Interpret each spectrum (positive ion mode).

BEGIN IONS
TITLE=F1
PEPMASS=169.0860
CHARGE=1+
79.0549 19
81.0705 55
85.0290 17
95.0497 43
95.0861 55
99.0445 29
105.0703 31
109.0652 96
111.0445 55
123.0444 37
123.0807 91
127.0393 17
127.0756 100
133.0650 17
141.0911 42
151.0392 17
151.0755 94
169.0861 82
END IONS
Composition C9H13O3+; not identified further. Confidence 1.00. Eluted at 68 s.
Peaks:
- 169.0861: C9H13O3+ precursor
- 151.0755: C9H11O2+ loss of H2O
- 141.0911: C8H13O2+ loss of CO
- 133.0650: C9H9O+ loss of 2 H2O
- 127.0756: C7H11O2+ loss of C2H2O
- 127.0393: C6H7O3+ loss of C3H6
- 123.0444: C7H7O2+ loss of C2H6O
- 111.0445: C6H7O2+ loss of C3H6O
- 109.0652: C7H9O+ loss of C2H4O2
- 105.0703: C8H9+ loss of CH2O2 + H2O
- 99.0445: C5H7O2+ loss of C4H6O
- 95.0861: C7H11+ loss of C2H2O3
- 95.0497: C6H7O+ loss of C3H6O2
- 85.0290: C4H5O2+ loss of C5H8O
- 81.0705: C6H9+ loss of C3H4O3
- 79.0549: C6H7+ loss of C3H6O3

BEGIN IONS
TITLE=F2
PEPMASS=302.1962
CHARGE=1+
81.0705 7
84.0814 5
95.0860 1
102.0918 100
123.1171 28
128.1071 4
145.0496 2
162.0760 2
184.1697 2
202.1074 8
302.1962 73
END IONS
C15H28NO5+; most likely C15H27NO5 as [M+H]+. No structure assigned. Confidence 0.96. Eluted at 39 s.
Peaks:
- 302.1962: C15H28NO5+ precursor
- 202.1074: C9H16NO4+
- 123.1171: C9H15+
- 102.0918: C5H12NO+
- 84.0814: C5H10N+
- 81.0705: C6H9+
Candidates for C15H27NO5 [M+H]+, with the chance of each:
- 55% CC1(C)CC(OC(=O)CCC(=O)O)CC(C)(C)N1CCO
- 7% CC1(C)CC(O)CC(C)(C)N1CCOC(=O)CCC(=O)O
- 3% CCON1C(C)(C)CC(OC(=O)CCC(=O)O)CC1(C)C
- 35% none of these

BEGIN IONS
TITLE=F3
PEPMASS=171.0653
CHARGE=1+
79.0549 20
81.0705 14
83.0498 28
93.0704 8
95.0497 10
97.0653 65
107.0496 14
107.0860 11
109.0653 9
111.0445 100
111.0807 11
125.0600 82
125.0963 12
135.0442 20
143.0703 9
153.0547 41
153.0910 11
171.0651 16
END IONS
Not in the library, but it fragments like Hydroxyphenyllactic acid (O=C(O)C(O)Cc1ccc(O)cc1) offset by -12.0000 = -C. So [M+H]+ of C8H10O4. The link is tentative. Eluted at 50 s.
Peaks:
- 171.0651: C8H11O4+ precursor
- 153.0547: C8H9O3+ loss of H2O
- 135.0442: C8H7O2+ loss of 2 H2O
- 125.0600: C7H9O2+ loss of CH2O2
- 111.0445: C6H7O2+ loss of C2H4O2
- 109.0653: C7H9O+ loss of CH2O3
- 107.0496: C7H7O+ loss of CH2O2 + H2O
- 97.0653: C6H9O+ loss of C2H2O3
- 95.0497: C6H7O+ loss of C2H4O3
- 93.0704: C7H9+ loss of CH2O4
- 83.0498: C5H7O+ loss of C3H4O3
- 81.0705: C6H9+ loss of C2H2O4
- 79.0549: C6H7+ loss of C2H4O4

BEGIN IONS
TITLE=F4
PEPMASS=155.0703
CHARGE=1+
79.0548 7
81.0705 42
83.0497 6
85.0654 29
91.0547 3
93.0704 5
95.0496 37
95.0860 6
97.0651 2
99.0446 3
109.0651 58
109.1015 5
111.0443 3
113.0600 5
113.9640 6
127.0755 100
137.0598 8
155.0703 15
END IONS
Composition C8H11O3+; not identified further. Confidence 1.00. Eluted at 62 s.
Peaks:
- 155.0703: C8H11O3+ precursor
- 137.0598: C8H9O2+ loss of H2O
- 127.0755: C7H11O2+ loss of CO
- 113.0600: C6H9O2+ loss of C2H2O
- 109.0651: C7H9O+ loss of CH2O2
- 95.0496: C6H7O+ loss of C2H4O2
- 93.0704: C7H9+ loss of CH2O3
- 85.0654: C5H9O+ loss of C3H2O2
- 83.0497: C5H7O+ loss of C3H4O2
- 81.0705: C6H9+ loss of C2H2O3
- 79.0548: C6H7+ loss of C2H4O3

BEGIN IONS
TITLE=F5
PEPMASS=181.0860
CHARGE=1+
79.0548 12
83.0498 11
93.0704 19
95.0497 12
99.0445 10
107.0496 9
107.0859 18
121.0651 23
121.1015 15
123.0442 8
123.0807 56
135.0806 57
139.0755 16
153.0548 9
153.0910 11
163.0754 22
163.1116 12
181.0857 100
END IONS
Composition C10H13O3+; not identified further. Confidence 1.00. Eluted at 54 s.
Peaks:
- 181.0857: C10H13O3+ precursor
- 163.0754: C10H11O2+ loss of H2O
- 153.0910: C9H13O2+ loss of CO
- 153.0548: C8H9O3+ loss of C2H4
- 139.0755: C8H11O2+ loss of C2H2O
- 123.0442: C7H7O2+ loss of C3H6O
- 121.0651: C8H9O+ loss of C2H4O2
- 107.0859: C8H11+ loss of C2H2O3
- 107.0496: C7H7O+ loss of C3H6O2
- 99.0445: C5H7O2+ loss of C5H6O
- 95.0497: C6H7O+ loss of C4H6O2
- 93.0704: C7H9+ loss of C3H4O3
- 83.0498: C5H7O+ loss of C5H6O2
- 79.0548: C6H7+

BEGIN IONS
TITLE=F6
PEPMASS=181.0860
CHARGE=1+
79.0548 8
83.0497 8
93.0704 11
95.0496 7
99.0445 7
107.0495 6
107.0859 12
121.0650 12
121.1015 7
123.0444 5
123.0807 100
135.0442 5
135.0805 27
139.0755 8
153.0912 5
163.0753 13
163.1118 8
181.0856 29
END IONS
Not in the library, but it fragments like 1,2-Dihydro-alpha-santonin (CC1=C2C3OC(=O)C(C)C3CCC2(C)CCC1=O) offset by -68.0626 = -C5H8. That gives C10H12O3 ([M+H]+). Treat the relationship as a lead only. Eluted at 61 s.
Peaks:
- 181.0856: C10H13O3+ precursor
- 163.0753: C10H11O2+ loss of H2O
- 153.0912: C9H13O2+ loss of CO
- 139.0755: C8H11O2+ loss of C2H2O
- 121.0650: C8H9O+ loss of C2H4O2
- 107.0859: C8H11+ loss of C2H2O3
- 107.0495: C7H7O+ loss of C3H6O2
- 93.0704: C7H9+ loss of C3H4O3
- 83.0497: C5H7O+ loss of C5H6O2
- 79.0548: C6H7+

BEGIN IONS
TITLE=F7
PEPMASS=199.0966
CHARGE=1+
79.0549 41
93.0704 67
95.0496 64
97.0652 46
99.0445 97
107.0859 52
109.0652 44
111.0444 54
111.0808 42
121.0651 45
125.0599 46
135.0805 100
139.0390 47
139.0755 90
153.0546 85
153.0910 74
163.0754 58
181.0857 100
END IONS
Composition C10H15O4+; not identified further. Confidence 1.00. Eluted at 52 s.
Peaks:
- 181.0857: C10H13O3+ loss of H2O
- 163.0754: C10H11O2+ loss of 2 H2O
- 153.0910: C9H13O2+ loss of CH2O2
- 153.0546: C8H9O3+ loss of C2H6O
- 139.0755: C8H11O2+ loss of C2H4O2
- 139.0390: C7H7O3+ loss of C3H8O
- 125.0599: C7H9O2+ loss of C3H6O2
- 121.0651: C8H9O+ loss of C2H6O3
- 111.0808: C7H11O+ loss of C3H4O3
- 111.0444: C6H7O2+ loss of C4H8O2
- 109.0652: C7H9O+ loss of C3H6O3
- 107.0859: C8H11+ loss of C2H4O4
- 99.0445: C5H7O2+
- 97.0652: C6H9O+
- 95.0496: C6H7O+
- 93.0704: C7H9+
- 79.0549: C6H7+

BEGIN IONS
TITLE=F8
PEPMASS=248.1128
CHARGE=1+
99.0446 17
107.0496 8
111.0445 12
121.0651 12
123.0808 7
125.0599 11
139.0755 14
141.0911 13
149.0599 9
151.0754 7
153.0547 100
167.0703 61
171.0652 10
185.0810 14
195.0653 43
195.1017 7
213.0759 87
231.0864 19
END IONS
C10H18NO6+; most likely C10H14O6 as [M+NH4]+. No structure assigned. Confidence 0.99. Eluted at 54 s.
Peaks:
- 231.0864: C10H15O6+ loss of NH3
- 213.0759: C10H13O5+ loss of H2O + NH3
- 195.0653: C10H11O4+ loss of 2 H2O + NH3
- 185.0810: C9H13O4+ loss of CH5NO2
- 171.0652: C8H11O4+ loss of C2H7NO2
- 167.0703: C9H11O3+ loss of CH7NO3
- 153.0547: C8H9O3+ loss of C2H9NO3
- 151.0754: C9H11O2+ loss of CH7NO4
- 149.0599: C9H9O2+ loss of CH9NO4
- 141.0911: C8H13O2+
- 139.0755: C8H11O2+
- 125.0599: C7H9O2+
- 121.0651: C8H9O+
- 111.0445: C6H7O2+
- 107.0496: C7H7O+
- 99.0446: C5H7O2+

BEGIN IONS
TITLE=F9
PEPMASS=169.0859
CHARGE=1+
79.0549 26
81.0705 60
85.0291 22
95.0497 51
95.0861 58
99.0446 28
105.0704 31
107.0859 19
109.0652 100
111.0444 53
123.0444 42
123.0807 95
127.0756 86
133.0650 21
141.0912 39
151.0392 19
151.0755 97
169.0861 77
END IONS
Composition C9H13O3+; not identified further. Confidence 1.00. Eluted at 56 s.
Peaks:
- 169.0861: C9H13O3+ precursor
- 151.0755: C9H11O2+ loss of H2O
- 141.0912: C8H13O2+ loss of CO
- 133.0650: C9H9O+ loss of 2 H2O
- 127.0756: C7H11O2+ loss of C2H2O
- 123.0444: C7H7O2+ loss of C2H6O
- 111.0444: C6H7O2+ loss of C3H6O
- 109.0652: C7H9O+ loss of C2H4O2
- 107.0859: C8H11+ loss of CH2O3
- 105.0704: C8H9+ loss of CH2O2 + H2O
- 99.0446: C5H7O2+ loss of C4H6O
- 95.0861: C7H11+ loss of C2H2O3
- 95.0497: C6H7O+ loss of C3H6O2
- 85.0291: C4H5O2+ loss of C5H8O
- 81.0705: C6H9+ loss of C3H4O3
- 79.0549: C6H7+ loss of C3H6O3

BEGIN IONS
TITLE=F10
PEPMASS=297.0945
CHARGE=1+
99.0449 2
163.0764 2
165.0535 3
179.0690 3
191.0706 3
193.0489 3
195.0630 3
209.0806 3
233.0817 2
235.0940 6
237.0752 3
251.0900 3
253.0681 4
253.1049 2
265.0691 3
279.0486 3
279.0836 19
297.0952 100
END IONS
C12H18NaO7+; most likely C12H18O7 as [M+Na]+. No structure assigned. Confidence 1.00. Eluted at 71 s.
Peaks:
- 297.0952: C12H18NaO7+ precursor
- 279.0836: C12H16NaO6+ loss of H2O
- 265.0691: C11H14NaO6+ loss of CH4O
- 253.1049: C11H18NaO5+ loss of CO2
- 253.0681: C10H14NaO6+ loss of C2H4O
- 251.0900: C11H16NaO5+ loss of CH2O2
- 235.0940: C11H16NaO4+ loss of CH2O3
- 209.0806: C11H13O4+ loss of CH5NaO3
- 195.0630: C8H12NaO4+
- 191.0706: C11H11O3+
- 179.0690: C8H12NaO3+
- 165.0535: C7H10NaO3+
- 163.0764: C10H11O2+
- 99.0449: C5H7O2+
Candidates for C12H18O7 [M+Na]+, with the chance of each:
- 44% Diprogulic acid, CC1(C)OCC2OC3(C(=O)O)OC(C)(C)OC3C2O1
- 5% CC(C)C12OC(=O)C3(O)C(CO)OC(OC1C)C32O
- 5% CC1(C)C2(O)OC(C(=O)O)C3(O)C(C)(C)C3(O)C12O
- 46% none of these

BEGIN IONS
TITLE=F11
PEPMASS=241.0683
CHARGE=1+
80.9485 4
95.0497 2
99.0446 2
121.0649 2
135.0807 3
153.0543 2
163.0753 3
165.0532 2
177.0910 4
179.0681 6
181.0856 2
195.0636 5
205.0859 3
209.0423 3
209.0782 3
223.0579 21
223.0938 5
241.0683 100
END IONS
C9H14NaO6+; most likely C9H14O6 as [M+Na]+. No structure assigned. Confidence 0.93. Eluted at 41 s.
Peaks:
- 241.0683: C9H14NaO6+ precursor
- 223.0579: C9H12NaO5+ loss of H2O
- 209.0423: C8H10NaO5+ loss of CH4O
- 195.0636: C8H12NaO4+ loss of CH2O2
- 179.0681: C8H12NaO3+ loss of CH2O3
- 165.0532: C7H10NaO3+ loss of C2H4O3
- 153.0543: C8H9O3+ loss of CH5NaO3
- 121.0649: C8H9O+
- 99.0446: C5H7O2+
- 95.0497: C6H7O+

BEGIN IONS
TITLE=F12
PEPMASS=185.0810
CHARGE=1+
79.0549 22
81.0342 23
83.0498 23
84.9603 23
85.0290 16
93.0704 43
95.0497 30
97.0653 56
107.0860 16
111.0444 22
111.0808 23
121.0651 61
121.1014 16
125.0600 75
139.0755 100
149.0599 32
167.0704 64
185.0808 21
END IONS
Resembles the [M+H]+ spectrum of Hydroxyphenyllactic acid (O=C(O)C(O)Cc1ccc(O)cc1, m/z 183.0652); the precursor differs by +H2. Likely C9H12O4, observed as [M+H]+. The link is tentative. Eluted at 63 s.
Peaks:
- 185.0808: C9H13O4+ precursor
- 167.0704: C9H11O3+ loss of H2O
- 149.0599: C9H9O2+ loss of 2 H2O
- 139.0755: C8H11O2+ loss of CH2O2
- 125.0600: C7H9O2+ loss of C2H4O2
- 121.0651: C8H9O+ loss of CH2O2 + H2O
- 111.0808: C7H11O+ loss of C2H2O3
- 97.0653: C6H9O+ loss of C3H4O3
- 95.0497: C6H7O+ loss of C3H6O3
- 93.0704: C7H9+ loss of C2H4O4
- 85.0290: C4H5O2+
- 79.0549: C6H7+

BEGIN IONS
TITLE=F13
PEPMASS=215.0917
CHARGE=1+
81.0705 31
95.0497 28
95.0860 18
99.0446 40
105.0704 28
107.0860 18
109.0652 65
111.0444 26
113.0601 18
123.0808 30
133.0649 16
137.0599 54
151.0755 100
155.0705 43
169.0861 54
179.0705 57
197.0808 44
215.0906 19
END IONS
Composition C10H15O5+; not identified further. Confidence 1.00. Eluted at 68 s.
Peaks:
- 215.0906: C10H15O5+ precursor
- 197.0808: C10H13O4+ loss of H2O
- 179.0705: C10H11O3+ loss of 2 H2O
- 169.0861: C9H13O3+ loss of CH2O2
- 155.0705: C8H11O3+ loss of C2H4O2
- 151.0755: C9H11O2+ loss of CH2O2 + H2O
- 137.0599: C8H9O2+ loss of C2H6O3
- 133.0649: C9H9O+ loss of CH6O4
- 113.0601: C6H9O2+
- 111.0444: C6H7O2+
- 109.0652: C7H9O+
- 107.0860: C8H11+
- 105.0704: C8H9+
- 99.0446: C5H7O2+
- 95.0860: C7H11+
- 95.0497: C6H7O+
- 81.0705: C6H9+

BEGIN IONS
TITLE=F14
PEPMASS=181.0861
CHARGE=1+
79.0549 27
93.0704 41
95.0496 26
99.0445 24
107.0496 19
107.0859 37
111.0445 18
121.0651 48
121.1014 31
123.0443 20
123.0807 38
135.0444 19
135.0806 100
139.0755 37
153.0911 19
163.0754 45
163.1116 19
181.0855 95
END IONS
Composition C10H13O3+; not identified further. Confidence 1.00. Eluted at 69 s.
Peaks:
- 181.0855: C10H13O3+ precursor
- 163.0754: C10H11O2+ loss of H2O
- 153.0911: C9H13O2+ loss of CO
- 139.0755: C8H11O2+ loss of C2H2O
- 135.0444: C8H7O2+ loss of C2H6O
- 123.0443: C7H7O2+ loss of C3H6O
- 121.0651: C8H9O+ loss of C2H4O2
- 111.0445: C6H7O2+ loss of C4H6O
- 107.0859: C8H11+ loss of C2H2O3
- 107.0496: C7H7O+ loss of C3H6O2
- 99.0445: C5H7O2+ loss of C5H6O
- 95.0496: C6H7O+ loss of C4H6O2
- 93.0704: C7H9+ loss of C3H4O3
- 79.0549: C6H7+

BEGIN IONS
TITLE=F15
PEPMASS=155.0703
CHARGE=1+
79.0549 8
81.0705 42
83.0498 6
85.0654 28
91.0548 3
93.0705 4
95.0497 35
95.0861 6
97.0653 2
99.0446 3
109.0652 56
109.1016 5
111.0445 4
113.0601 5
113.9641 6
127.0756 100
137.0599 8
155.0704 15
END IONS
Composition C8H11O3+; not identified further. Confidence 1.00. Eluted at 68 s.
Peaks:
- 155.0704: C8H11O3+ precursor
- 137.0599: C8H9O2+ loss of H2O
- 127.0756: C7H11O2+ loss of CO
- 113.0601: C6H9O2+ loss of C2H2O
- 109.0652: C7H9O+ loss of CH2O2
- 95.0497: C6H7O+ loss of C2H4O2
- 93.0705: C7H9+ loss of CH2O3
- 85.0654: C5H9O+ loss of C3H2O2
- 83.0498: C5H7O+ loss of C3H4O2
- 81.0705: C6H9+ loss of C2H2O3
- 79.0549: C6H7+ loss of C2H4O3

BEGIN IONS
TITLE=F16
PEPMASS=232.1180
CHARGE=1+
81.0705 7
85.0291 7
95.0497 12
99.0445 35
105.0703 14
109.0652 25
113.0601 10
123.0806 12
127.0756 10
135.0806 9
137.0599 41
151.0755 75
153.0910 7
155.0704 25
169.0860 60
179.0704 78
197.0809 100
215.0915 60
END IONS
C10H18NO5+; most likely C10H14O5 as [M+NH4]+. No structure assigned. Confidence 0.99. Eluted at 49 s.
Peaks:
- 215.0915: C10H15O5+ loss of NH3
- 197.0809: C10H13O4+ loss of H2O + NH3
- 179.0704: C10H11O3+ loss of 2 H2O + NH3
- 169.0860: C9H13O3+ loss of CH5NO2
- 155.0704: C8H11O3+ loss of C2H7NO2
- 153.0910: C9H13O2+ loss of CH5NO3
- 151.0755: C9H11O2+ loss of CH7NO3
- 137.0599: C8H9O2+ loss of C2H9NO3
- 127.0756: C7H11O2+
- 113.0601: C6H9O2+
- 109.0652: C7H9O+
- 105.0703: C8H9+
- 99.0445: C5H7O2+
- 95.0497: C6H7O+
- 85.0291: C4H5O2+
- 81.0705: C6H9+

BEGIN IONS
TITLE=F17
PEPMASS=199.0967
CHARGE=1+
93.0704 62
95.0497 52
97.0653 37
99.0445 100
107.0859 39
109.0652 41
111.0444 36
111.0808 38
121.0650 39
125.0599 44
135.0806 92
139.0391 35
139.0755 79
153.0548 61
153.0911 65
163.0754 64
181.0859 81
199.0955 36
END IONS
C10H15O4+; most likely C10H14O4 as [M+H]+. No structure assigned. Confidence 0.84. Eluted at 69 s.
Peaks:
- 199.0955: C10H15O4+ precursor
- 181.0859: C10H13O3+ loss of H2O
- 163.0754: C10H11O2+ loss of 2 H2O
- 153.0911: C9H13O2+ loss of CH2O2
- 153.0548: C8H9O3+ loss of C2H6O
- 139.0755: C8H11O2+ loss of C2H4O2
- 139.0391: C7H7O3+ loss of C3H8O
- 125.0599: C7H9O2+ loss of C3H6O2
- 121.0650: C8H9O+ loss of C2H6O3
- 111.0808: C7H11O+ loss of C3H4O3
- 111.0444: C6H7O2+ loss of C4H8O2
- 109.0652: C7H9O+ loss of C3H6O3
- 107.0859: C8H11+ loss of C2H4O4
- 99.0445: C5H7O2+
- 97.0653: C6H9O+
- 95.0497: C6H7O+
- 93.0704: C7H9+

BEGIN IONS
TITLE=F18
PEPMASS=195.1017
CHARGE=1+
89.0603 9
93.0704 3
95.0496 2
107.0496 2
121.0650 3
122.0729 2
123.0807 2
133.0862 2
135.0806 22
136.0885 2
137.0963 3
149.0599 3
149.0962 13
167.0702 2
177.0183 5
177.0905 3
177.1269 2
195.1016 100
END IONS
Composition C11H15O3+; not identified further. Confidence 1.00. Eluted at 46 s.
Peaks:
- 195.1016: C11H15O3+ precursor
- 177.0905: C11H13O2+ loss of H2O
- 167.0702: C9H11O3+ loss of C2H4
- 149.0599: C9H9O2+ loss of C2H6O
- 136.0885: C9H12O+•
- 121.0650: C8H9O+ loss of C3H6O2
- 107.0496: C7H7O+ loss of C4H8O2
- 95.0496: C6H7O+
- 93.0704: C7H9+

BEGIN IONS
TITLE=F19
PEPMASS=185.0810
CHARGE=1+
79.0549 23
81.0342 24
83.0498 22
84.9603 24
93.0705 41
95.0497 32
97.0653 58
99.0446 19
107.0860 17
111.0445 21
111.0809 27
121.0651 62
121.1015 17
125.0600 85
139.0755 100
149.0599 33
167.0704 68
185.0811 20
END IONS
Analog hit: Hydroxyphenyllactic acid | O=C(O)C(O)Cc1ccc(O)cc1 | [M+H]+ | delta +2.0157 | +H2. So [M+H]+ of C9H12O4. The scaffold is a hypothesis. Eluted at 69 s.
Peaks:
- 185.0811: C9H13O4+ precursor
- 167.0704: C9H11O3+ loss of H2O
- 149.0599: C9H9O2+ loss of 2 H2O
- 139.0755: C8H11O2+ loss of CH2O2
- 125.0600: C7H9O2+ loss of C2H4O2
- 121.0651: C8H9O+ loss of CH2O2 + H2O
- 111.0809: C7H11O+ loss of C2H2O3
- 97.0653: C6H9O+ loss of C3H4O3
- 95.0497: C6H7O+ loss of C3H6O3
- 93.0705: C7H9+ loss of C2H4O4
- 79.0549: C6H7+

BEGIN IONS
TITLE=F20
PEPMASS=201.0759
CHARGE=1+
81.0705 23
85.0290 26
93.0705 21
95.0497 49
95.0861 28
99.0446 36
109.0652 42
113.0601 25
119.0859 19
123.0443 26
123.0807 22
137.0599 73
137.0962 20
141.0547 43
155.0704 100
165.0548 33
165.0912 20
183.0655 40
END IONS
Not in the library, but it fragments like Hydroxyphenyllactic acid (O=C(O)C(O)Cc1ccc(O)cc1) offset by +18.0106 = +H2O. That gives C9H13O5+. Most simply water added: a hydrated form, or a less dehydrated ion of the same compound, position undetermined. Treat the relationship as a lead only. Eluted at 65 s.
Peaks:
- 183.0655: C9H11O4+ loss of H2O
- 165.0548: C9H9O3+ loss of 2 H2O
- 155.0704: C8H11O3+ loss of CH2O2
- 141.0547: C7H9O3+ loss of C2H4O2
- 137.0599: C8H9O2+ loss of CH2O2 + H2O
- 123.0443: C7H7O2+ loss of C2H6O3
- 113.0601: C6H9O2+ loss of C3H4O3
- 109.0652: C7H9O+ loss of C2H4O4
- 95.0861: C7H11+
- 95.0497: C6H7O+
- 93.0705: C7H9+
- 85.0290: C4H5O2+
- 81.0705: C6H9+

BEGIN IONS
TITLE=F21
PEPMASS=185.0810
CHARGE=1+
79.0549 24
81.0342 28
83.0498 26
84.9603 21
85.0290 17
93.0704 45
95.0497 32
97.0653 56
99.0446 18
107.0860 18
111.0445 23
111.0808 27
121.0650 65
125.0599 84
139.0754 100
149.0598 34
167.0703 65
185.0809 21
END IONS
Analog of Hydroxyphenyllactic acid (O=C(O)C(O)Cc1ccc(O)cc1); mass difference +2.0157, +H2. Likely C9H12O4, observed as [M+H]+. The link is tentative. Eluted at 57 s.
Peaks:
- 185.0809: C9H13O4+ precursor
- 167.0703: C9H11O3+ loss of H2O
- 149.0598: C9H9O2+ loss of 2 H2O
- 139.0754: C8H11O2+ loss of CH2O2
- 125.0599: C7H9O2+ loss of C2H4O2
- 121.0650: C8H9O+ loss of CH2O2 + H2O
- 111.0808: C7H11O+ loss of C2H2O3
- 97.0653: C6H9O+ loss of C3H4O3
- 95.0497: C6H7O+ loss of C3H6O3
- 93.0704: C7H9+ loss of C2H4O4
- 85.0290: C4H5O2+
- 79.0549: C6H7+

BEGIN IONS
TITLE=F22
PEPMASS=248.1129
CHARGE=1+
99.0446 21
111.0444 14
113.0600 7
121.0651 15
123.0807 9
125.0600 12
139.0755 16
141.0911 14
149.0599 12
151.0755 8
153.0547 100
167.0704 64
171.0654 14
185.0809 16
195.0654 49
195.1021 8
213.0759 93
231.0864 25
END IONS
C10H18NO6+; most likely C10H14O6 as [M+NH4]+. No structure assigned. Confidence 0.99. Eluted at 66 s.
Peaks:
- 231.0864: C10H15O6+ loss of NH3
- 213.0759: C10H13O5+ loss of H2O + NH3
- 195.0654: C10H11O4+ loss of 2 H2O + NH3
- 185.0809: C9H13O4+ loss of CH5NO2
- 171.0654: C8H11O4+ loss of C2H7NO2
- 167.0704: C9H11O3+ loss of CH7NO3
- 153.0547: C8H9O3+ loss of C2H9NO3
- 151.0755: C9H11O2+ loss of CH7NO4
- 149.0599: C9H9O2+ loss of CH9NO4
- 141.0911: C8H13O2+
- 139.0755: C8H11O2+
- 125.0600: C7H9O2+
- 121.0651: C8H9O+
- 113.0600: C6H9O2+
- 111.0444: C6H7O2+
- 99.0446: C5H7O2+

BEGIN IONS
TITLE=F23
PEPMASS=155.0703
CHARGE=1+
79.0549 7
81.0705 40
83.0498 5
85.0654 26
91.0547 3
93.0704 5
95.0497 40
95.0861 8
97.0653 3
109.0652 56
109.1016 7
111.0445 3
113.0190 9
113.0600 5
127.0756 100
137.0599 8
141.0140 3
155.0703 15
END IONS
Composition C8H11O3+; not identified further. Confidence 1.00. Eluted at 49 s.
Peaks:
- 155.0703: C8H11O3+ precursor
- 137.0599: C8H9O2+ loss of H2O
- 127.0756: C7H11O2+ loss of CO
- 113.0600: C6H9O2+ loss of C2H2O
- 109.0652: C7H9O+ loss of CH2O2
- 95.0497: C6H7O+ loss of C2H4O2
- 93.0704: C7H9+ loss of CH2O3
- 85.0654: C5H9O+ loss of C3H2O2
- 83.0498: C5H7O+ loss of C3H4O2
- 81.0705: C6H9+ loss of C2H2O3
- 79.0549: C6H7+ loss of C2H4O3

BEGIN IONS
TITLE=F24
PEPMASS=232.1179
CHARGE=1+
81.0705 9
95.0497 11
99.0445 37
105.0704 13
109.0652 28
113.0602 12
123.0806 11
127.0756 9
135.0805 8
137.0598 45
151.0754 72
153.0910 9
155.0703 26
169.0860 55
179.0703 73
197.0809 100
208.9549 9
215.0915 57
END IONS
C10H18NO5+; most likely C10H14O5 as [M+NH4]+. No structure assigned. Confidence 0.99. Eluted at 56 s.
Peaks:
- 215.0915: C10H15O5+ loss of NH3
- 197.0809: C10H13O4+ loss of H2O + NH3
- 179.0703: C10H11O3+ loss of 2 H2O + NH3
- 169.0860: C9H13O3+ loss of CH5NO2
- 155.0703: C8H11O3+ loss of C2H7NO2
- 153.0910: C9H13O2+ loss of CH5NO3
- 151.0754: C9H11O2+ loss of CH7NO3
- 137.0598: C8H9O2+ loss of C2H9NO3
- 127.0756: C7H11O2+
- 113.0602: C6H9O2+
- 109.0652: C7H9O+
- 105.0704: C8H9+
- 99.0445: C5H7O2+
- 95.0497: C6H7O+
- 81.0705: C6H9+

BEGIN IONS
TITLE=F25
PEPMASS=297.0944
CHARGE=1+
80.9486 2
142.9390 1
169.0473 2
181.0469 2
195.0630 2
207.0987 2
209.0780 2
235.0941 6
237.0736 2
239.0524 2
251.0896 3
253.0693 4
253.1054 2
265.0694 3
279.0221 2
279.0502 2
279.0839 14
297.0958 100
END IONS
C12H18NaO7+; most likely C12H18O7 as [M+Na]+. No structure assigned. Confidence 0.94. Eluted at 42 s.
Peaks:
- 297.0958: C12H18NaO7+ precursor
- 279.0839: C12H16NaO6+ loss of H2O
- 265.0694: C11H14NaO6+ loss of CH4O
- 253.1054: C11H18NaO5+ loss of CO2
- 253.0693: C10H14NaO6+ loss of C2H4O
- 251.0896: C11H16NaO5+ loss of CH2O2
- 239.0524: C9H12NaO6+ loss of C3H6O
- 237.0736: C10H14NaO5+ loss of C2H4O2
- 235.0941: C11H16NaO4+ loss of CH2O3
- 209.0780: C9H14NaO4+ loss of C3H4O3
- 195.0630: C8H12NaO4+
- 181.0469: C7H10NaO4+
- 169.0473: C6H10NaO4+

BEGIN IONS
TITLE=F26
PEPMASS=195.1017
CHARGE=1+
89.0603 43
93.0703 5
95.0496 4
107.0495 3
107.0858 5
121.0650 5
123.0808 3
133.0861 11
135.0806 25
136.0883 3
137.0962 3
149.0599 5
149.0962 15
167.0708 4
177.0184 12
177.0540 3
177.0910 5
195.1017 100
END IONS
Composition C11H15O3+; not identified further. Confidence 1.00. Eluted at 57 s.
Peaks:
- 195.1017: C11H15O3+ precursor
- 177.0910: C11H13O2+ loss of H2O
- 167.0708: C9H11O3+ loss of C2H4
- 149.0599: C9H9O2+ loss of C2H6O
- 121.0650: C8H9O+ loss of C3H6O2
- 107.0858: C8H11+ loss of C3H4O3
- 107.0495: C7H7O+ loss of C4H8O2
- 95.0496: C6H7O+
- 93.0703: C7H9+

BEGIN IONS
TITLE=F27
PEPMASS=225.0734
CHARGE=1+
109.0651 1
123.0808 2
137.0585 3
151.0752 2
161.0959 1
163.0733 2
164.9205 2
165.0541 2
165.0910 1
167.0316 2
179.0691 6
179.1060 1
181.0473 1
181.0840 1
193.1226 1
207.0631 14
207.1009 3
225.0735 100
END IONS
C9H14NaO5+; most likely C9H14O5 as [M+Na]+. No structure assigned. Confidence 0.93. Eluted at 40 s.
Peaks:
- 225.0735: C9H14NaO5+ precursor
- 207.0631: C9H12NaO4+ loss of H2O
- 181.0840: C8H14NaO3+ loss of CO2
- 181.0473: C7H10NaO4+ loss of C2H4O
- 179.0691: C8H12NaO3+ loss of CH2O2
- 167.0316: C6H8NaO4+ loss of C3H6O
- 165.0541: C9H9O3+ loss of H5NaO2
- 163.0733: C8H12NaO2+ loss of CH2O3
- 151.0752: C9H11O2+ loss of H3NaO3
- 137.0585: C6H10NaO2+ loss of C3H4O3
- 109.0651: C7H9O+

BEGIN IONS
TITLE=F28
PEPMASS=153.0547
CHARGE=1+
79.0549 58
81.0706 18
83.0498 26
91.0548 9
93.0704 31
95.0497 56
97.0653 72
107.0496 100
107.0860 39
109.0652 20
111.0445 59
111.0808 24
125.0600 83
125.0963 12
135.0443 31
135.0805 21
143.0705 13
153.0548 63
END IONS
Composition C8H9O3+; not identified further. May be an in-source fragment. Confidence 1.00. Eluted at 67 s.
Peaks:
- 153.0548: C8H9O3+ precursor
- 135.0443: C8H7O2+ loss of H2O
- 125.0600: C7H9O2+ loss of CO
- 111.0445: C6H7O2+ loss of C2H2O
- 109.0652: C7H9O+ loss of CO2
- 107.0496: C7H7O+ loss of CH2O2
- 97.0653: C6H9O+ loss of C2O2
- 95.0497: C6H7O+ loss of C2H2O2
- 91.0548: C7H7+ loss of CH2O3
- 83.0498: C5H7O+ loss of C3H2O2
- 81.0706: C6H9+ loss of C2O3
- 79.0549: C6H7+ loss of C2H2O3

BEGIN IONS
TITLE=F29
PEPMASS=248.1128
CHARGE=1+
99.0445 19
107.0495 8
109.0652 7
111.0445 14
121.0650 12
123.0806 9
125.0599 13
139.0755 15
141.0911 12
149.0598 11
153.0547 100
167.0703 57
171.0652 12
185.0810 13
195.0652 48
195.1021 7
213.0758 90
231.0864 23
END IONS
C10H18NO6+; most likely C10H14O6 as [M+NH4]+. No structure assigned. Confidence 0.99. Eluted at 60 s.
Peaks:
- 231.0864: C10H15O6+ loss of NH3
- 213.0758: C10H13O5+ loss of H2O + NH3
- 195.0652: C10H11O4+ loss of 2 H2O + NH3
- 185.0810: C9H13O4+ loss of CH5NO2
- 171.0652: C8H11O4+ loss of C2H7NO2
- 167.0703: C9H11O3+ loss of CH7NO3
- 153.0547: C8H9O3+ loss of C2H9NO3
- 149.0598: C9H9O2+ loss of CH9NO4
- 141.0911: C8H13O2+
- 139.0755: C8H11O2+
- 125.0599: C7H9O2+
- 121.0650: C8H9O+
- 111.0445: C6H7O2+
- 109.0652: C7H9O+
- 107.0495: C7H7O+
- 99.0445: C5H7O2+

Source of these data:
Study organism: Lingulodinium
Acquired on: Q Exactive
Study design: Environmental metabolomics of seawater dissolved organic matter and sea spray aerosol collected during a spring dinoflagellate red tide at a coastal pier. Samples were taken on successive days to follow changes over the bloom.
This injection: setting: coastal pier, red tide bloom; material: sea spray aerosol (PPL extracted); method: positive mode
Data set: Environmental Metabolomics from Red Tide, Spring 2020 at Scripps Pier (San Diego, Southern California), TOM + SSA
